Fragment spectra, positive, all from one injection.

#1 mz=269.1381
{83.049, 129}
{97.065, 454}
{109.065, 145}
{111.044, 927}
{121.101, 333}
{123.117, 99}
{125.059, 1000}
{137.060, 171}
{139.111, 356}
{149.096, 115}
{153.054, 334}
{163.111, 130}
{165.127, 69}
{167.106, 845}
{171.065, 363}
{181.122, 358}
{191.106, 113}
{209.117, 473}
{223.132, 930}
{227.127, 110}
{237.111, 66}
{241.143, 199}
Ion formula C14H21O5+; adduct and structure open. Elutes at 4.6 min.
Fragment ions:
83.049 C5H7O+
97.065 C6H9O+
109.065 C7H9O+
111.044 C6H7O2+
121.101 C9H13+
123.117 C9H15+
125.059 C7H9O2+
137.060 C8H9O2+
139.111 C9H15O+
149.096 C10H13O+
153.054 C8H9O3+
163.111 C11H15O+
165.127 C11H17O+
167.106 C10H15O2+
171.065 C8H11O4+
181.122 C11H17O2+
191.106 C12H15O2+
209.117 C12H17O3+
223.132 C13H19O3+
227.127 C12H19O4+
237.111 C13H17O4+
241.143 C13H21O4+

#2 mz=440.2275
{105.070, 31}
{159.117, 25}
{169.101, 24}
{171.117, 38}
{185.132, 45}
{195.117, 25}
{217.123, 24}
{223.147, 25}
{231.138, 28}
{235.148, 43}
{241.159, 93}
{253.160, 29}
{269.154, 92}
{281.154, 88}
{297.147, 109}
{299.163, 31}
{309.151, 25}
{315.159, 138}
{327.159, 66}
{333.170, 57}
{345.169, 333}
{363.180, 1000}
Ion C22H34NO8+, likely [M+NH4]+ of C22H30O8; structure open. Elutes at 4.8 min.
Fragment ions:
185.132 C14H17+
235.148 C18H19+
241.159 C17H21O+
281.154 C19H21O2+
297.147 C19H21O3+
315.159 C19H23O4+
327.159 C20H23O4+
333.170 C19H25O5+
345.169 C20H25O5+
363.180 C20H27O6+

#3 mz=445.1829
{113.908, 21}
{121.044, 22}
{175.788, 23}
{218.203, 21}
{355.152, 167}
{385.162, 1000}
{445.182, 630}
Ion formula C22H30NaO8+; adduct and structure open. Elutes at 4.8 min.
Fragment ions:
355.152 C19H24NaO5+
385.162 C20H26NaO6+
445.182 precursor
Chance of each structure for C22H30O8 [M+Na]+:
0.16 CC(=O)OC1CC(C)(O)C(O)(CCc2ccoc2)C23CCCC(CO)(C(=O)OC2)C13
0.15 CC(=O)OC1CC(O)(CO)C(O)(CCc2ccoc2)C23CCCC(C)(C(=O)OC2)C13
0.69 not listed

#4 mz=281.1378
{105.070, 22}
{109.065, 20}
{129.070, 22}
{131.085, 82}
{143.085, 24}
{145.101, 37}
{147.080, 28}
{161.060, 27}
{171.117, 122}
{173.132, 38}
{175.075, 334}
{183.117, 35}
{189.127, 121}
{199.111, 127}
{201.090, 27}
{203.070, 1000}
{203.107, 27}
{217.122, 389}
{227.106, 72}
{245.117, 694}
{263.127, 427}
Ion C15H21O5+, likely [M+H]+ of C15H20O5; structure open. Elutes at 4.5 min.
Fragment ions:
131.085 C10H11+
171.117 C13H15+
175.075 C11H11O2+
189.127 C13H17O+
199.111 C14H15O+
203.070 C12H11O3+
217.122 C14H17O2+
227.106 C15H15O2+
245.117 C15H17O3+
263.127 C15H19O4+
Chance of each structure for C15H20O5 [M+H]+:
0.46 Koningic acid, CC(C)C1CCC2(CO2)C2C(=O)OCC(C(=O)O)=CC12
0.30 CC(C)C1CCC2=C(C(=O)OC2)C1C=C(CO)C(=O)O
0.04 Flakinin A, CC(C)C1C(O)C2OC(=O)C3CC4OC(=O)C1C4C32C
0.20 not listed

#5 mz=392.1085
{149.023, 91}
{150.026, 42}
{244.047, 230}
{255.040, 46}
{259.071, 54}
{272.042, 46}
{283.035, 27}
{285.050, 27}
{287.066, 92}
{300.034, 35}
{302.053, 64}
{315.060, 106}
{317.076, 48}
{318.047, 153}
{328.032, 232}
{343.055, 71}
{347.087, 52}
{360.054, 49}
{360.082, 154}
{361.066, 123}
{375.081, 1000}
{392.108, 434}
Level 4: C17H18N3O8+. Elutes at 4.6 min.
Fragment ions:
149.023 C8H5O3+
244.047 C12H8N2O4+•
255.040 C13H7N2O4+
259.071 C13H11N2O4+
287.066 C14H11N2O5+
315.060 C15H11N2O6+
317.076 C15H13N2O6+
318.047 C14H10N2O7+•
328.032 C15H8N2O7+•
343.055 C16H11N2O7+
347.087 C16H15N2O7+
360.082 C16H14N3O7+
361.066 C16H13N2O8+
375.081 C17H15N2O8+
392.108 precursor

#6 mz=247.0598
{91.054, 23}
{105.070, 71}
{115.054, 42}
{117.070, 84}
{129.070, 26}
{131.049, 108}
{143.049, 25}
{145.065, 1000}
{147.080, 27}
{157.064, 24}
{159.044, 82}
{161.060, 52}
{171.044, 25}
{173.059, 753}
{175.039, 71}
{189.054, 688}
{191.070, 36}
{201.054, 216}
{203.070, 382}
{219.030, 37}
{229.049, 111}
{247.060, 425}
Ion formula C13H11O5+; adduct and structure open. Elutes at 4.6 min.
Fragment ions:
115.054 C9H7+
117.070 C9H9+
131.049 C9H7O+
145.065 C10H9O+
159.044 C10H7O2+
161.060 C10H9O2+
173.059 C11H9O2+
175.039 C10H7O3+
189.054 C11H9O3+
201.054 C12H9O3+
203.070 C12H11O3+
229.049 C13H9O4+
247.060 precursor

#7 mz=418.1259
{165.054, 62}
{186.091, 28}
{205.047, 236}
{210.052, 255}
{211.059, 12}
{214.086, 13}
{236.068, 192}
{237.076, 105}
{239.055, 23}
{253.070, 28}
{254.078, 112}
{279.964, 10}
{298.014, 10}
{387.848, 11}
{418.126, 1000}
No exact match. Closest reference: [7-methyl-6,8-dioxo-3-[(E)-prop-1-enyl]isochromen-7-yl] 4-hydroxy-2-methoxy-6-methylbenzoate, CC=CC1=CC2=CC(=O)C(C)(OC(=O)c3c(C)cc(O)cc3OC)C(=O)C2=CO1 ([M+Na]+ 419.1101), shifted by -0.9840 (+HN -O). So [M+Na]+ of C22H21NO6. Treat the relationship as a lead only. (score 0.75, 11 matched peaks). Elutes at 4.5 min.
Fragment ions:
165.054 C9H9O3+
186.091 C12H12NO+
205.047 C9H10NaO4+
210.052 C11H9NNaO2+
211.059 C10H11O5+
214.086 C13H12NO2+
236.068 C13H11NNaO2+
237.076 C12H13O5+
239.055 C11H11O6+
253.070 C12H13O6+
254.078 C13H13NNaO3+
418.126 precursor

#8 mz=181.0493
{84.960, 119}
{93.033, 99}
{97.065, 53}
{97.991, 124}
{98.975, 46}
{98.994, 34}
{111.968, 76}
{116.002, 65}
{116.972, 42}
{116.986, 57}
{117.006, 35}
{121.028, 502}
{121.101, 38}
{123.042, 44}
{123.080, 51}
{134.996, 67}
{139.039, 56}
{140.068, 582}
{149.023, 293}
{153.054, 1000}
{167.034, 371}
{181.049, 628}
Ion formula C9H9O4+; adduct and structure open. Elutes at 4.8 min.
Fragment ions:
93.033 C6H5O+
97.065 C6H9O+
121.028 C7H5O2+
139.039 C7H7O3+
149.023 C8H5O3+
153.054 C8H9O3+
167.034 C8H7O4+
181.049 precursor
Chance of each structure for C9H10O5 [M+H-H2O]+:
0.13 2-(5-methoxycarbonylfuran-2-yl)propanoic acid, COC(=O)c1ccc(C(C)C(=O)O)o1
0.87 not listed

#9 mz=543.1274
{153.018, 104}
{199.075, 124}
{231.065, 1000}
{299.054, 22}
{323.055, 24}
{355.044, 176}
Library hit: c12c(O)cc(O)cc1OC(=O)C(C1C(=O)Oc3cc(O)cc(O)c3C1c1ccc(O)cc1)C2c1ccc(O)cc1; C30H22O10; [M+H]+. Elutes at 4.6 min.
Fragment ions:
153.018 C7H5O4+
199.075 C13H11O2+
231.065 C13H11O4+
323.055 C18H11O6+
355.044 C18H11O8+

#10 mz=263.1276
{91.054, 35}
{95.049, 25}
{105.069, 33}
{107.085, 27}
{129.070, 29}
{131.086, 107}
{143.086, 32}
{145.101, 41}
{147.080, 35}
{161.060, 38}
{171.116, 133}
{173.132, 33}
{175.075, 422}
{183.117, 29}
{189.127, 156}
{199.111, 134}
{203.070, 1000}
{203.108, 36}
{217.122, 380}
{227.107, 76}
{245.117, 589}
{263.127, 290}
Ion formula C15H19O4+; adduct and structure open. Possibly an in-source product of scan 4. Elutes at 4.5 min.
Fragment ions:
131.086 C10H11+
145.101 C11H13+
171.116 C13H15+
175.075 C11H11O2+
189.127 C13H17O+
199.111 C14H15O+
203.070 C12H11O3+
217.122 C14H17O2+
227.107 C15H15O2+
245.117 C15H17O3+
263.127 precursor

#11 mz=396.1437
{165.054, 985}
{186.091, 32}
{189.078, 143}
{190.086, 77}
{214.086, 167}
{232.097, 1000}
Ion formula C22H22NO6+; adduct and structure open. Elutes at 4.5 min.
Fragment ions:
165.054 C9H9O3+
189.078 C11H11NO2+•
190.086 C11H12NO2+
214.086 C13H12NO2+
232.097 C13H14NO3+

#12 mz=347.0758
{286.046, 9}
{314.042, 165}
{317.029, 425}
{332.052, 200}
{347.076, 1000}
[M+H]+ of C17H14O8: COc1c(O)c(OC)c2oc(-c3ccc(O)c(O)c3)cc(=O)c2c1O, or an isomer much like it. Elutes at 4.7 min.
Fragment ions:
314.042 C16H10O7+•
317.029 C15H9O8+
332.052 C16H12O8+•
347.076 precursor

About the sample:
Acquired on: Q Exactive
Preparation in this study: NIH natural product mixture, reversed-phase LC-MS/MS on Q Exactive in data-dependent mode, positive mode, with post-column infusion of salt solution or water; triplicate injections.
This injection: treatment: post-column sodium acetate; material: NIH natural product standard mixture
Project: IIN - NIH Natural Products Post-Column Salt-Addition
Accession: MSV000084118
